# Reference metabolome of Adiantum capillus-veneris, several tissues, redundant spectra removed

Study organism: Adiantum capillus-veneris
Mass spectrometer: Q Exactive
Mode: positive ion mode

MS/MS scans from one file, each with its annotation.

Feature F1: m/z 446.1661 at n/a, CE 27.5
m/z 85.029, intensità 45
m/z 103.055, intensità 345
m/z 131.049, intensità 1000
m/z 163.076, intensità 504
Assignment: Likely formula C19H24O11 ([M+NH4]+, ion C19H28NO11+). Estimated probability 0.99.
Fragment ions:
m/z 85.029 C4H5O2+
m/z 103.055 C8H7+
m/z 131.049 C9H7O+
m/z 163.076 C10H11O2+
Possible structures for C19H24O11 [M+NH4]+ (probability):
COc1cc(C=CCO)ccc1OC1OC(COC(=O)CC(=O)O)C(O)C(O)C1O (in silico) (16%)
COc1cc(C=CCOC2OC(COC(=O)CC(=O)O)C(O)C(O)C2O)ccc1O (in silico) (3%)
other (81%)

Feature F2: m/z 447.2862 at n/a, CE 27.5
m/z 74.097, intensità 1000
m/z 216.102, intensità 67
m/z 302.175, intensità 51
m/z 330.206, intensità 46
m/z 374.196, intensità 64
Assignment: No annotation.

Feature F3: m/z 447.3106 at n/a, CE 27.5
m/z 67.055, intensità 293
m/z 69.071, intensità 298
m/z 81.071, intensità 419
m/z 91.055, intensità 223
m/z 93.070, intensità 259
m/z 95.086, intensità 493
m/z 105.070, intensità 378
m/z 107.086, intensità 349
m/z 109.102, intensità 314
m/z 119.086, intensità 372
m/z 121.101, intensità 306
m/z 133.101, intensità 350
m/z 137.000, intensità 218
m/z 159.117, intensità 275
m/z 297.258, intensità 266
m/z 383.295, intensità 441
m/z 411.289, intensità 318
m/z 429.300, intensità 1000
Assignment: Ion formula C27H43O5+; adduct and structure open. Estimated probability 1.00.
Fragment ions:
m/z 67.055 C5H7+
m/z 69.071 C5H9+
m/z 81.071 C6H9+
m/z 91.055 C7H7+
m/z 93.070 C7H9+
m/z 95.086 C7H11+
m/z 105.070 C8H9+
m/z 107.086 C8H11+
m/z 109.102 C8H13+
m/z 119.086 C9H11+
m/z 121.101 C9H13+
m/z 133.101 C10H13+
m/z 159.117 C12H15+
m/z 297.258 C22H33+
m/z 383.295 C26H39O2+ loss of CH2O2 + H2O
m/z 411.289 C27H39O3+ loss of 2 H2O
m/z 429.300 C27H41O4+ loss of H2O

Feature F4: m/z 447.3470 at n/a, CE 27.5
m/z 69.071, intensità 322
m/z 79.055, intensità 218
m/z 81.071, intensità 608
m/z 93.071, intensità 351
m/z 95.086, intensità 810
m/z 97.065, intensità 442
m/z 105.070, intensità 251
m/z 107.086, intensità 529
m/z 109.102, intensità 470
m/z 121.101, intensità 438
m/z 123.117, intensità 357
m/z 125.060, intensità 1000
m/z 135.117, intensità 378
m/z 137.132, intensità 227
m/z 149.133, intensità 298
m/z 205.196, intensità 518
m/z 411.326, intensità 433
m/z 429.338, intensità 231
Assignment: Ion formula C28H47O4+; adduct and structure open. Estimated probability 0.98.
Fragment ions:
m/z 69.071 C5H9+
m/z 79.055 C6H7+
m/z 81.071 C6H9+
m/z 93.071 C7H9+
m/z 95.086 C7H11+
m/z 97.065 C6H9O+
m/z 105.070 C8H9+
m/z 107.086 C8H11+
m/z 109.102 C8H13+
m/z 121.101 C9H13+
m/z 123.117 C9H15+
m/z 125.060 C7H9O2+
m/z 135.117 C10H15+
m/z 137.132 C10H17+
m/z 149.133 C11H17+
m/z 205.196 C15H25+
m/z 411.326 C28H43O2+ loss of 2 H2O
m/z 429.338 C28H45O3+ loss of H2O

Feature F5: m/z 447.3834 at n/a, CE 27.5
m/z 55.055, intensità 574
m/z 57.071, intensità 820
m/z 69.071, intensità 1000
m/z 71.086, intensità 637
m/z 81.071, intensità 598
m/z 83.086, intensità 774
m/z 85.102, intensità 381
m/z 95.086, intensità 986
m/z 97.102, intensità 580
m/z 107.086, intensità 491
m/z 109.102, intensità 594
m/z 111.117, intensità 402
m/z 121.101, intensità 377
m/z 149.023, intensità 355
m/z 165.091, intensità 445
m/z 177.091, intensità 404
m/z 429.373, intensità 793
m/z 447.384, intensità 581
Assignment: Ion formula C29H51O3+; adduct and structure open. Estimated probability 1.00.
Fragment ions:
m/z 55.055 C4H7+
m/z 57.071 C4H9+
m/z 69.071 C5H9+
m/z 71.086 C5H11+
m/z 81.071 C6H9+
m/z 83.086 C6H11+
m/z 85.102 C6H13+
m/z 95.086 C7H11+
m/z 97.102 C7H13+
m/z 107.086 C8H11+
m/z 109.102 C8H13+
m/z 111.117 C8H15+
m/z 121.101 C9H13+
m/z 165.091 C10H13O2+
m/z 177.091 C11H13O2+
m/z 429.373 C29H49O2+ loss of H2O
m/z 447.384 C29H51O3+ precursor

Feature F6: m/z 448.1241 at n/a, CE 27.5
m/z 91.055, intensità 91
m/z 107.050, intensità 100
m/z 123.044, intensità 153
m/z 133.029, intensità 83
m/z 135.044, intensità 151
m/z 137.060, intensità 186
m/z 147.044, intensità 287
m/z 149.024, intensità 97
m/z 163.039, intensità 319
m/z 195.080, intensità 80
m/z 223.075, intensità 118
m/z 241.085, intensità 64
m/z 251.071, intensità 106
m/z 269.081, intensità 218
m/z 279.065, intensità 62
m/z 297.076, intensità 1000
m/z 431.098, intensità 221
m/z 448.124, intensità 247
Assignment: Ion formula C21H22NO10+; adduct and structure open. Estimated probability 0.95.
Fragment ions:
m/z 91.055 C7H7+
m/z 107.050 C7H7O+
m/z 123.044 C7H7O2+
m/z 133.029 C8H5O2+
m/z 135.044 C8H7O2+
m/z 137.060 C8H9O2+
m/z 147.044 C9H7O2+
m/z 149.024 C8H5O3+
m/z 163.039 C9H7O3+
m/z 195.080 C14H11O+
m/z 223.075 C15H11O2+
m/z 251.071 C16H11O3+
m/z 269.081 C16H13O4+
m/z 279.065 C17H11O4+
m/z 297.076 C17H13O5+
m/z 431.098 C21H19O10+ loss of NH3
m/z 448.124 C21H22NO10+ precursor

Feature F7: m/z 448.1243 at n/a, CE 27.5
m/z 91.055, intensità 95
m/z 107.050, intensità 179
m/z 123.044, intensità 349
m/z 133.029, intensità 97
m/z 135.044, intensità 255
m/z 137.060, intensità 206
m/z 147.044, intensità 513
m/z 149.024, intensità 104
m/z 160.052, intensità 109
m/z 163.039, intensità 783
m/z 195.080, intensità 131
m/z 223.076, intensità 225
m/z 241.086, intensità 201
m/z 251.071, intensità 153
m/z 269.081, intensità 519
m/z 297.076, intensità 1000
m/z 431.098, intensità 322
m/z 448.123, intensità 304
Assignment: Ion formula C21H22NO10+; adduct and structure open. Estimated probability 0.95.
Fragment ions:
m/z 91.055 C7H7+
m/z 107.050 C7H7O+
m/z 123.044 C7H7O2+
m/z 133.029 C8H5O2+
m/z 135.044 C8H7O2+
m/z 137.060 C8H9O2+
m/z 147.044 C9H7O2+
m/z 149.024 C8H5O3+
m/z 160.052 C10H8O2+•
m/z 163.039 C9H7O3+
m/z 195.080 C14H11O+
m/z 223.076 C15H11O2+
m/z 241.086 C15H13O3+
m/z 251.071 C16H11O3+
m/z 269.081 C16H13O4+
m/z 297.076 C17H13O5+
m/z 431.098 C21H19O10+ loss of NH3
m/z 448.123 C21H22NO10+ precursor

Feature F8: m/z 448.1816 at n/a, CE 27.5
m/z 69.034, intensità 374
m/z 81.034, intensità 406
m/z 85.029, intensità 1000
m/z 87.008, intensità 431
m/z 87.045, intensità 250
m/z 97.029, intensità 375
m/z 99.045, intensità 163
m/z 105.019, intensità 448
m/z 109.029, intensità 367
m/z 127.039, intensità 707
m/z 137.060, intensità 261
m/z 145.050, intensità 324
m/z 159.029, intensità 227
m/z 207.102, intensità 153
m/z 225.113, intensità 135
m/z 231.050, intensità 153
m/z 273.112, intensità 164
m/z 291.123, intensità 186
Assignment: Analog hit: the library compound | Cc1cc(OC2OC(COC(=O)CC(=O)O)C(O)C(O)C2O)c(C(C)C)cc1O | [M+NH4]+ | delta +15.9949 | +O. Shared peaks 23, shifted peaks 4. Likely C19H26O11, observed as [M+NH4]+. Probably an extra oxygen (hydroxylated or oxidized form); the site is not known. The scaffold is a hypothesis.
Fragment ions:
m/z 69.034 C4H5O+
m/z 81.034 C5H5O+
m/z 85.029 C4H5O2+
m/z 87.008 C3H3O3+
m/z 87.045 C4H7O2+
m/z 97.029 C5H5O2+
m/z 99.045 C5H7O2+
m/z 105.019 C3H5O4+
m/z 109.029 C6H5O2+
m/z 127.039 C6H7O3+
m/z 145.050 C6H9O4+
m/z 159.029 C6H7O5+
m/z 207.102 C12H15O3+
m/z 231.050 C9H11O7+

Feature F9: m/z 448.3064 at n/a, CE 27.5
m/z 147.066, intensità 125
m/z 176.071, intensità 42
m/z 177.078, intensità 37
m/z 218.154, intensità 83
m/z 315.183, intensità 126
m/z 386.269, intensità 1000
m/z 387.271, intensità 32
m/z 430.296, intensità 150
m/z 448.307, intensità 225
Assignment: The ion is best explained as C26H42NO5+.
Fragment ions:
m/z 147.066 C6H11O4+
m/z 176.071 C10H10NO2+
m/z 218.154 C14H20NO+
m/z 315.183 C19H25NO3+•
m/z 386.269 C24H36NO3+ loss of C2H6O2
m/z 430.296 C26H40NO4+ loss of H2O
m/z 448.307 C26H42NO5+ precursor

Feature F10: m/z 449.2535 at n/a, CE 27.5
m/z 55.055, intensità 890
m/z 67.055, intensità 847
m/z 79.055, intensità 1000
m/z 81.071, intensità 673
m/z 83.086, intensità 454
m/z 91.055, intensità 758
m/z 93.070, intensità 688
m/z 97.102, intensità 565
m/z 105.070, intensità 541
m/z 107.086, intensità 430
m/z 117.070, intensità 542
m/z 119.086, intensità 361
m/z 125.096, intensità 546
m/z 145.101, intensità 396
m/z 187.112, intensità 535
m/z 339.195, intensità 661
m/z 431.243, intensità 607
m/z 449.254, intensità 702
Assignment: Ion formula C25H37O7+; adduct and structure open. Estimated probability 0.93.
Fragment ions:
m/z 55.055 C4H7+
m/z 67.055 C5H7+
m/z 79.055 C6H7+
m/z 81.071 C6H9+
m/z 83.086 C6H11+
m/z 91.055 C7H7+
m/z 93.070 C7H9+
m/z 97.102 C7H13+
m/z 105.070 C8H9+
m/z 107.086 C8H11+
m/z 117.070 C9H9+
m/z 119.086 C9H11+
m/z 125.096 C8H13O+
m/z 145.101 C11H13+
m/z 187.112 C13H15O+
m/z 431.243 C25H35O6+ loss of H2O
m/z 449.254 C25H37O7+ precursor

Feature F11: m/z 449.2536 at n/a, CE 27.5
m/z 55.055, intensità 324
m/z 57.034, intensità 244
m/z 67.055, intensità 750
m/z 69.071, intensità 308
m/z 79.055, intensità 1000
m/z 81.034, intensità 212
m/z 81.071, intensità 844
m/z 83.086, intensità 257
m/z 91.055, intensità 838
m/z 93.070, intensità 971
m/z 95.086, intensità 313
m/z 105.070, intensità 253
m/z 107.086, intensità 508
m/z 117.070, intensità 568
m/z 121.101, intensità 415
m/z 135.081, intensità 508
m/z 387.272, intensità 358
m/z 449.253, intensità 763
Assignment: Ion formula C25H37O7+; adduct and structure open. Estimated probability 0.93.
Fragment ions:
m/z 55.055 C4H7+
m/z 57.034 C3H5O+
m/z 67.055 C5H7+
m/z 69.071 C5H9+
m/z 79.055 C6H7+
m/z 81.034 C5H5O+
m/z 81.071 C6H9+
m/z 83.086 C6H11+
m/z 91.055 C7H7+
m/z 93.070 C7H9+
m/z 95.086 C7H11+
m/z 105.070 C8H9+
m/z 107.086 C8H11+
m/z 117.070 C9H9+
m/z 121.101 C9H13+
m/z 135.081 C9H11O+
m/z 449.253 C25H37O7+ precursor

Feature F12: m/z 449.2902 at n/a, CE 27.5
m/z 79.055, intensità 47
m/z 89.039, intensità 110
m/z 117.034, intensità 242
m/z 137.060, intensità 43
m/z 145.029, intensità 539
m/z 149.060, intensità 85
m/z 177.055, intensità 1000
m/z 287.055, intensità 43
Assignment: Likely formula C26H40O6 ([M+H]+, ion C26H41O6+). Class: Cinnamic acids and derivatives. Estimated probability 0.98.
Fragment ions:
m/z 79.055 C6H7+
m/z 89.039 C7H5+
m/z 117.034 C8H5O+
m/z 137.060 C8H9O2+
m/z 145.029 C9H5O2+
m/z 149.060 C9H9O2+
m/z 177.055 C10H9O3+
Possible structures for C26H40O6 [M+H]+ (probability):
16-feruloyloxypalmitic acid, COc1cc(C=CC(=O)OCCCCCCCCCCCCCCCC(=O)O)ccc1O (48%)
COC(=O)CCCCCCCCCCCCCCOC(=O)C=Cc1ccc(O)c(OC)c1 (in silico) (3%)
other (49%)

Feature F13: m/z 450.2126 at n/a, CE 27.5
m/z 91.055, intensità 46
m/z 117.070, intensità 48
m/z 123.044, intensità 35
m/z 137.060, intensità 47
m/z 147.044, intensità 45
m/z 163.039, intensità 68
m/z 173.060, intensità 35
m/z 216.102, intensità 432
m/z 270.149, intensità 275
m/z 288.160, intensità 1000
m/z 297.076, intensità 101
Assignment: Likely formula C23H31NO8 ([M+H]+, ion C23H32NO8+). Estimated probability 0.82.
Fragment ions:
m/z 91.055 C7H7+
m/z 117.070 C9H9+
m/z 137.060 C8H9O2+
m/z 147.044 C9H7O2+
m/z 163.039 C9H7O3+
m/z 216.102 C13H14NO2+
m/z 270.149 C17H20NO2+
m/z 288.160 C17H22NO3+

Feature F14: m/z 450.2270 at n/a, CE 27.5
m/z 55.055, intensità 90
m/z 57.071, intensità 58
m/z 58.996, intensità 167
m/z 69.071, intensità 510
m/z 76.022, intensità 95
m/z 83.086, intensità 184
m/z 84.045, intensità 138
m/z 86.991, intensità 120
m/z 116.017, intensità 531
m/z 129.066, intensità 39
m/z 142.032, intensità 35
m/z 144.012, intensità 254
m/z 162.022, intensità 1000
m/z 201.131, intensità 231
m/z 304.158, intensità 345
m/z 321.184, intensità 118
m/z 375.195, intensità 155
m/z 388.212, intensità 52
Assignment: Likely formula C19H35N3O7S ([M+H]+, ion C19H36N3O7S+). Estimated probability 0.97.
Fragment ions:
m/z 55.055 C4H7+
m/z 57.071 C4H9+
m/z 58.996 C2H3S+
m/z 69.071 C5H9+
m/z 76.022 C2H6NS+
m/z 83.086 C6H11+
m/z 84.045 C4H6NO+
m/z 86.991 C3H3OS+
m/z 116.017 C4H6NOS+
m/z 144.012 C5H6NO2S+
m/z 162.022 C5H8NO3S+
m/z 201.131 C11H21OS+
m/z 304.158 C14H26NO4S+
m/z 321.184 C14H29N2O4S+
m/z 375.195 C17H31N2O5S+ loss of C2H5NO2
Possible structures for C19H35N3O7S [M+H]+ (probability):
NC(CCC(=O)NC(CSCCCCCCCCCO)C(=O)NCC(=O)O)C(=O)O (in silico) (13%)
CCCCCCC(CCO)SCC(NC(=O)CCC(N)C(=O)O)C(=O)NCC(=O)O (in silico) (6%)
other (81%)

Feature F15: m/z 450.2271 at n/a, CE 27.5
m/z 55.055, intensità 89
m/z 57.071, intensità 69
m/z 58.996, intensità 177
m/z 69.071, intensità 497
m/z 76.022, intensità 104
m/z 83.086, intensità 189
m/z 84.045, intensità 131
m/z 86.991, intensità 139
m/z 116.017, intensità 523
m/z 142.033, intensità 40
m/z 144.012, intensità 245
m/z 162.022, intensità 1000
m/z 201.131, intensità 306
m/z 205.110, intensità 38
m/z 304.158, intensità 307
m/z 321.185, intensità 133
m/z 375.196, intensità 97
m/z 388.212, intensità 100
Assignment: Likely formula C19H35N3O7S ([M+H]+, ion C19H36N3O7S+). Estimated probability 0.97.
Fragment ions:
m/z 55.055 C4H7+
m/z 57.071 C4H9+
m/z 58.996 C2H3S+
m/z 69.071 C5H9+
m/z 76.022 C2H6NS+
m/z 83.086 C6H11+
m/z 84.045 C4H6NO+
m/z 86.991 C3H3OS+
m/z 116.017 C4H6NOS+
m/z 142.033 C6H8NOS+
m/z 144.012 C5H6NO2S+
m/z 162.022 C5H8NO3S+
m/z 201.131 C11H21OS+
m/z 304.158 C14H26NO4S+
m/z 321.185 C14H29N2O4S+
m/z 375.196 C17H31N2O5S+ loss of C2H5NO2
Possible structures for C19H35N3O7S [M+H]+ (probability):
NC(CCC(=O)NC(CSCCCCCCCCCO)C(=O)NCC(=O)O)C(=O)O (in silico) (13%)
CCCCCCC(CCO)SCC(NC(=O)CCC(N)C(=O)O)C(=O)NCC(=O)O (in silico) (6%)
other (81%)

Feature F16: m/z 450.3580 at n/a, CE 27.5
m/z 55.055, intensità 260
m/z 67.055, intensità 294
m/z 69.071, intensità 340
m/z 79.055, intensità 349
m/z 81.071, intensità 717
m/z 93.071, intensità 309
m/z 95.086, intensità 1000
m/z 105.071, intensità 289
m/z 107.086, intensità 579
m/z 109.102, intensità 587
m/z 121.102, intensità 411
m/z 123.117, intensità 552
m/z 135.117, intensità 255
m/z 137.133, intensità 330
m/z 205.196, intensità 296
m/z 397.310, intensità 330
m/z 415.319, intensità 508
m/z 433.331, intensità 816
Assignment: Likely formula C27H44O4 ([M+NH4]+, ion C27H48NO4+). Estimated probability 0.94.
Fragment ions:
m/z 55.055 C4H7+
m/z 67.055 C5H7+
m/z 69.071 C5H9+
m/z 79.055 C6H7+
m/z 81.071 C6H9+
m/z 93.071 C7H9+
m/z 95.086 C7H11+
m/z 105.071 C8H9+
m/z 107.086 C8H11+
m/z 109.102 C8H13+
m/z 121.102 C9H13+
m/z 123.117 C9H15+
m/z 135.117 C10H15+
m/z 137.133 C10H17+
m/z 205.196 C15H25+
m/z 397.310 C27H41O2+ loss of 2 H2O + NH3
m/z 433.331 C27H45O4+ loss of NH3

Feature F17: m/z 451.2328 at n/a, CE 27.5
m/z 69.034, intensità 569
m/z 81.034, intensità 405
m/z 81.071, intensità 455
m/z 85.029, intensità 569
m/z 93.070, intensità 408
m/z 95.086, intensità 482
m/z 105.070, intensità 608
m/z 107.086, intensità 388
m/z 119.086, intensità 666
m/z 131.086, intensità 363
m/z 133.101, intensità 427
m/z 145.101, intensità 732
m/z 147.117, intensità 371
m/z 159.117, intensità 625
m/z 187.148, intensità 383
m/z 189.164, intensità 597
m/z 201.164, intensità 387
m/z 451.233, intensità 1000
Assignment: Ion formula C24H35O8+; adduct and structure open. Estimated probability 0.95.
Fragment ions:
m/z 69.034 C4H5O+
m/z 81.034 C5H5O+
m/z 81.071 C6H9+
m/z 85.029 C4H5O2+
m/z 93.070 C7H9+
m/z 95.086 C7H11+
m/z 105.070 C8H9+
m/z 107.086 C8H11+
m/z 119.086 C9H11+
m/z 131.086 C10H11+
m/z 133.101 C10H13+
m/z 145.101 C11H13+
m/z 147.117 C11H15+
m/z 159.117 C12H15+
m/z 187.148 C14H19+
m/z 189.164 C14H21+
m/z 201.164 C15H21+
m/z 451.233 C24H35O8+ precursor

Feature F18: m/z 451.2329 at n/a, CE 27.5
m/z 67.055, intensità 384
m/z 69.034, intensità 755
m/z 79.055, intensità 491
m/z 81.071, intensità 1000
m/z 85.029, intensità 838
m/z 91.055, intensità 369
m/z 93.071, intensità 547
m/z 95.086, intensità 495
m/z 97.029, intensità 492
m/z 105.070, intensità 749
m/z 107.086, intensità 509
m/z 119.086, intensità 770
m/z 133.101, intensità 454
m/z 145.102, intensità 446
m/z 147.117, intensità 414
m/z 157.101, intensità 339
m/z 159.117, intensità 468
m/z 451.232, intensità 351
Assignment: Ion formula C24H35O8+; adduct and structure open. Estimated probability 0.94.
Fragment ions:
m/z 67.055 C5H7+
m/z 69.034 C4H5O+
m/z 79.055 C6H7+
m/z 81.071 C6H9+
m/z 85.029 C4H5O2+
m/z 91.055 C7H7+
m/z 93.071 C7H9+
m/z 95.086 C7H11+
m/z 97.029 C5H5O2+
m/z 105.070 C8H9+
m/z 107.086 C8H11+
m/z 119.086 C9H11+
m/z 133.101 C10H13+
m/z 145.102 C11H13+
m/z 147.117 C11H15+
m/z 157.101 C12H13+
m/z 159.117 C12H15+
m/z 451.232 C24H35O8+ precursor

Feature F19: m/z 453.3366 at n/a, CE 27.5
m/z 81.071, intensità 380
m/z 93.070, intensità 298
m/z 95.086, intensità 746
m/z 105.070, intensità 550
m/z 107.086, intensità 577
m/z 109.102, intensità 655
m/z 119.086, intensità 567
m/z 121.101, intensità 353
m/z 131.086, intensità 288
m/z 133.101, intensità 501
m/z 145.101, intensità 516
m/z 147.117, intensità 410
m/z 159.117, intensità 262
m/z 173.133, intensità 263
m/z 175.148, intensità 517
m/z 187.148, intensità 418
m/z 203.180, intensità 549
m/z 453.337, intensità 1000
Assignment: Ion formula C30H45O3+; adduct and structure open. Estimated probability 1.00.
Fragment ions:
m/z 81.071 C6H9+
m/z 93.070 C7H9+
m/z 95.086 C7H11+
m/z 105.070 C8H9+
m/z 107.086 C8H11+
m/z 109.102 C8H13+
m/z 119.086 C9H11+
m/z 121.101 C9H13+
m/z 131.086 C10H11+
m/z 133.101 C10H13+
m/z 145.101 C11H13+
m/z 147.117 C11H15+
m/z 159.117 C12H15+
m/z 173.133 C13H17+
m/z 175.148 C13H19+
m/z 187.148 C14H19+
m/z 203.180 C15H23+
m/z 453.337 C30H45O3+ precursor

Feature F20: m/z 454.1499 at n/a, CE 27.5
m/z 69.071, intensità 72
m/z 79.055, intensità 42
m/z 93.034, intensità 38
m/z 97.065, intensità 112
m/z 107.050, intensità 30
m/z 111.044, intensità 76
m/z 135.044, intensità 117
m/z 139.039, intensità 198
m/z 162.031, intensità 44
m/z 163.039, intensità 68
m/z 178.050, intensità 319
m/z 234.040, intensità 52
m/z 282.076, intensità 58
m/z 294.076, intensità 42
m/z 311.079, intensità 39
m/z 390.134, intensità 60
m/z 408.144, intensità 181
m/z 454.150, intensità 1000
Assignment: Likely formula C24H23NO8 ([M+H]+, ion C24H24NO8+). Estimated probability 0.84.
Fragment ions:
m/z 69.071 C5H9+
m/z 79.055 C6H7+
m/z 93.034 C6H5O+
m/z 97.065 C6H9O+
m/z 107.050 C7H7O+
m/z 111.044 C6H7O2+
m/z 135.044 C8H7O2+
m/z 139.039 C7H7O3+
m/z 162.031 C9H6O3+•
m/z 163.039 C9H7O3+
m/z 178.050 C9H8NO3+
m/z 234.040 C11H8NO5+
m/z 282.076 C16H12NO4+
m/z 294.076 C17H12NO4+
m/z 311.079 C17H13NO5+•
m/z 390.134 C23H20NO5+ loss of CH2O2 + H2O
m/z 408.144 C23H22NO6+ loss of CH2O2
m/z 454.150 C24H24NO8+ precursor

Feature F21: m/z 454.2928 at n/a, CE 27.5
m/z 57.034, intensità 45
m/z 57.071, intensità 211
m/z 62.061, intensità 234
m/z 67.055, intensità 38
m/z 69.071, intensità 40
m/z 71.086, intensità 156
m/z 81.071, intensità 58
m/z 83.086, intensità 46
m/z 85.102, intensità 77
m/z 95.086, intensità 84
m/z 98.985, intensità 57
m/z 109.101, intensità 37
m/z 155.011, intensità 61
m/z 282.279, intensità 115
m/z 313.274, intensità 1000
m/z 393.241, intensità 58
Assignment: lysophosphatidylethanolamine; LPE 16:0; C21H44NO7P; [M+H]+.
Fragment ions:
m/z 57.034 C3H5O+
m/z 57.071 C4H9+
m/z 62.061 C2H8NO+
m/z 69.071 C5H9+
m/z 71.086 C5H11+
m/z 81.071 C6H9+
m/z 83.086 C6H11+
m/z 85.102 C6H13+
m/z 95.086 C7H11+
m/z 98.985 H4O4P+
m/z 155.011 C3H8O5P+
m/z 282.279 C18H36NO+
m/z 313.274 C19H37O3+
m/z 393.241 C19H38O6P+ loss of C2H7NO

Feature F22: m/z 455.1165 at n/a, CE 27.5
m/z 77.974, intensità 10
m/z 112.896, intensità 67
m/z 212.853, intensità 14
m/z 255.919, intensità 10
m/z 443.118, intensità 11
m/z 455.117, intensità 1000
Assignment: Unknown.

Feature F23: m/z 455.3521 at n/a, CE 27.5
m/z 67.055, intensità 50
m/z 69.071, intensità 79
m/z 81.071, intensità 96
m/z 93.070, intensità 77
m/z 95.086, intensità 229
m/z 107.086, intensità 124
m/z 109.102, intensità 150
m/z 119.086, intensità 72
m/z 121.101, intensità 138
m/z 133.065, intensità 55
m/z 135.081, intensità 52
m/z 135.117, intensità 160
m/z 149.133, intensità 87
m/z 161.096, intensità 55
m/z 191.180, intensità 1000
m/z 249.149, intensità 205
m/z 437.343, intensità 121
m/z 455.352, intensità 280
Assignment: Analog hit: 4,5,9,9,13,20,20-heptamethyl-24-oxahexacyclo[17.3.2.0<1,18>.0<4,17>.0<5,14>.0< 8,13>]tetracos-10-yl acetate | CC(=O)OC1CCC2(C)C(CCC3(C)C2CCC2C4C5OCC4(CCC5(C)C)CCC23C)C1(C)C | [M+H]+ | delta -30.0470 | -C2H6. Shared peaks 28, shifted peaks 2. Likely C30H46O3, observed as [M+H]+. The formula is firmer than the structure.
Fragment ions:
m/z 67.055 C5H7+
m/z 69.071 C5H9+
m/z 81.071 C6H9+
m/z 93.070 C7H9+
m/z 95.086 C7H11+
m/z 107.086 C8H11+
m/z 109.102 C8H13+
m/z 119.086 C9H11+
m/z 121.101 C9H13+
m/z 135.117 C10H15+
m/z 149.133 C11H17+
m/z 191.180 C14H23+
m/z 455.352 C30H47O3+ precursor

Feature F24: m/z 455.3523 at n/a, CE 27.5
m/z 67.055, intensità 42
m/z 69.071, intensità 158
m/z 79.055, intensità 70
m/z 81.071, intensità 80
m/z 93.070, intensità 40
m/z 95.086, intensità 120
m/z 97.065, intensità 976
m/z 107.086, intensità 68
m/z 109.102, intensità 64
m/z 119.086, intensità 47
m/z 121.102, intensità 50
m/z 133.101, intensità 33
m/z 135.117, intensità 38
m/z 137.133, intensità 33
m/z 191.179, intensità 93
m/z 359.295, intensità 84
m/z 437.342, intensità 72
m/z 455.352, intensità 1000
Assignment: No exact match. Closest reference: Katonic acid methyl ester, COC(=O)C1(C)CCC2(C)CCC3(C)C(=CCC4C5(C)CCC(O)C(C)(C)C5CCC43C)C2C1 ([M+H-H2O]+ 453.3727), shifted by +1.9793 (+O -CH2). (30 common, 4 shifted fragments) That gives C30H47O3+. The link is tentative.
Fragment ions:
m/z 67.055 C5H7+
m/z 69.071 C5H9+
m/z 79.055 C6H7+
m/z 81.071 C6H9+
m/z 93.070 C7H9+
m/z 95.086 C7H11+
m/z 97.065 C6H9O+
m/z 107.086 C8H11+
m/z 109.102 C8H13+
m/z 119.086 C9H11+
m/z 121.102 C9H13+
m/z 133.101 C10H13+
m/z 135.117 C10H15+
m/z 137.133 C10H17+
m/z 191.179 C14H23+
m/z 455.352 C30H47O3+ precursor

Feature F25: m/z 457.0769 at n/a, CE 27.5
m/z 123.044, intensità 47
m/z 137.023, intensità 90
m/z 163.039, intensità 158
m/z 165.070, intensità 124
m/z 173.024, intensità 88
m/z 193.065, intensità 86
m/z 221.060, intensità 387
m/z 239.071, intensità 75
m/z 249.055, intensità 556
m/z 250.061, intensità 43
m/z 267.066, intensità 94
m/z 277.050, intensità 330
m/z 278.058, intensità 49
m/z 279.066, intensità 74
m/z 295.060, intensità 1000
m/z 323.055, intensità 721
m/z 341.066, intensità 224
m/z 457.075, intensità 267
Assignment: Ion formula C22H17O11+; adduct and structure open. Estimated probability 0.99.
Fragment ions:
m/z 123.044 C7H7O2+
m/z 137.023 C7H5O3+
m/z 163.039 C9H7O3+
m/z 165.070 C13H9+
m/z 193.065 C14H9O+
m/z 221.060 C15H9O2+
m/z 239.071 C15H11O3+
m/z 249.055 C16H9O3+
m/z 267.066 C16H11O4+
m/z 277.050 C17H9O4+
m/z 279.066 C17H11O4+
m/z 295.060 C17H11O5+
m/z 323.055 C18H11O6+
m/z 341.066 C18H13O7+
m/z 457.075 C22H17O11+ precursor

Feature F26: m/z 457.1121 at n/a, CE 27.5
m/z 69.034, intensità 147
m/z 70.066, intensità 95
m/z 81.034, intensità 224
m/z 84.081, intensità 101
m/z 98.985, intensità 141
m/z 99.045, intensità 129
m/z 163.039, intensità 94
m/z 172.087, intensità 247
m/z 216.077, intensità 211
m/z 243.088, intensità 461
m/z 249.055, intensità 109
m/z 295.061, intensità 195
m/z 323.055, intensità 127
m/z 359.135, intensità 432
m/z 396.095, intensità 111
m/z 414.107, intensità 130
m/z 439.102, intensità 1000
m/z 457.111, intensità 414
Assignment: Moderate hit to flavin mononucleotide, Cc1cc2nc3c(=O)[nH]c(=O)nc-3n(CC(O)C(O)C(O)COP(=O)(O)O)c2cc1C; C17H21N4O9P as [M+H]+. The formula is firmer than the structure. (Nucleosides, nucleotides, and analogues / Flavin nucleotides).
Fragment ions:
m/z 69.034 C4H5O+
m/z 70.066 C4H8N+
m/z 81.034 C5H5O+
m/z 84.081 C5H10N+
m/z 98.985 H4O4P+
m/z 99.045 C5H7O2+
m/z 172.087 C10H10N3+
m/z 216.077 C11H10N3O2+
m/z 243.088 C12H11N4O2+
m/z 359.135 C17H19N4O5+ loss of H3PO4
m/z 414.107 C16H21N3O8P+ loss of HNCO
m/z 439.102 C17H20N4O8P+ loss of H2O
m/z 457.111 C17H22N4O9P+ precursor

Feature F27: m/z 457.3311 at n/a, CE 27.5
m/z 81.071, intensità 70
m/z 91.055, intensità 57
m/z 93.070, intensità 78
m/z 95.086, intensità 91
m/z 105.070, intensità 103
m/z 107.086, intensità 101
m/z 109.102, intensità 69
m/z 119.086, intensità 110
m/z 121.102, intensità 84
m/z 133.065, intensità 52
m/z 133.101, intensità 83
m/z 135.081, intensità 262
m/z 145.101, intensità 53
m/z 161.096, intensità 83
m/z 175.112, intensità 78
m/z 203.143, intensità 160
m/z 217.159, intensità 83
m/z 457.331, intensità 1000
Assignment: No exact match. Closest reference: a known compound, CC(C(O)C=CC(C)(C)O)C1CCC2(C)C3C(=O)C=C4C(CCC(O)C4(C)C)C3(C)CCC12C ([M+H]+ 473.3625), shifted by -16.0313 (-CH4). 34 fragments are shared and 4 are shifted. Likely C29H44O4, observed as [M+H]+. Treat the relationship as a lead only.
Fragment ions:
m/z 81.071 C6H9+
m/z 91.055 C7H7+
m/z 93.070 C7H9+
m/z 95.086 C7H11+
m/z 105.070 C8H9+
m/z 107.086 C8H11+
m/z 109.102 C8H13+
m/z 119.086 C9H11+
m/z 121.102 C9H13+
m/z 133.065 C9H9O+
m/z 133.101 C10H13+
m/z 135.081 C9H11O+
m/z 145.101 C11H13+
m/z 161.096 C11H13O+
m/z 175.112 C12H15O+
m/z 203.143 C14H19O+
m/z 457.331 C29H45O4+ precursor

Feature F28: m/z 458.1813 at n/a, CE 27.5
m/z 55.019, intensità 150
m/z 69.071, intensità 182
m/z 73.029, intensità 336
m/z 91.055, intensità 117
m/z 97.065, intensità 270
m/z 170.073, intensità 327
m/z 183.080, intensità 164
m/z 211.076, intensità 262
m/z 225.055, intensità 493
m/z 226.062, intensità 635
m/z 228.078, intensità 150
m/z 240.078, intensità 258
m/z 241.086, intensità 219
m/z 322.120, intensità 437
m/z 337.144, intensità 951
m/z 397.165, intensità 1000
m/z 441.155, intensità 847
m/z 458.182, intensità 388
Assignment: The ion is best explained as C24H28NO8+.
Fragment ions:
m/z 55.019 C3H3O+
m/z 69.071 C5H9+
m/z 73.029 C3H5O2+
m/z 91.055 C7H7+
m/z 97.065 C6H9O+
m/z 170.073 C12H10O+•
m/z 183.080 C13H11O+
m/z 211.076 C14H11O2+
m/z 225.055 C14H9O3+
m/z 226.062 C14H10O3+•
m/z 228.078 C14H12O3+•
m/z 240.078 C15H12O3+•
m/z 241.086 C15H13O3+
m/z 322.120 C20H18O4+•
m/z 337.144 C21H21O4+
m/z 397.165 C23H25O6+ loss of CH3NO2
m/z 441.155 C24H25O8+ loss of NH3
m/z 458.182 C24H28NO8+ precursor

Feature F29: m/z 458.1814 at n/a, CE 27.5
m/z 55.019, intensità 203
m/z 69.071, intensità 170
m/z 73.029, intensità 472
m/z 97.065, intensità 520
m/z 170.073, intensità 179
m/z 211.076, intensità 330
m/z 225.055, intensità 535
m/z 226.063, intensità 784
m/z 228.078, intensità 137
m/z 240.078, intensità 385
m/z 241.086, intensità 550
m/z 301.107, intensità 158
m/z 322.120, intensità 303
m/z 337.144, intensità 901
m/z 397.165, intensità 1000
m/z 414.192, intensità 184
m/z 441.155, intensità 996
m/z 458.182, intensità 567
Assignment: Formula C24H24O8 ([M+NH4]+), rings plus double bonds: 13. No structure assigned.
Fragment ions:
m/z 55.019 C3H3O+
m/z 69.071 C5H9+
m/z 73.029 C3H5O2+
m/z 97.065 C6H9O+
m/z 170.073 C12H10O+•
m/z 211.076 C14H11O2+
m/z 225.055 C14H9O3+
m/z 226.063 C14H10O3+•
m/z 228.078 C14H12O3+•
m/z 240.078 C15H12O3+•
m/z 241.086 C15H13O3+
m/z 301.107 C17H17O5+
m/z 322.120 C20H18O4+•
m/z 337.144 C21H21O4+
m/z 397.165 C23H25O6+ loss of CH3NO2
m/z 414.192 C23H28NO6+ loss of CO2
m/z 441.155 C24H25O8+ loss of NH3
m/z 458.182 C24H28NO8+ precursor
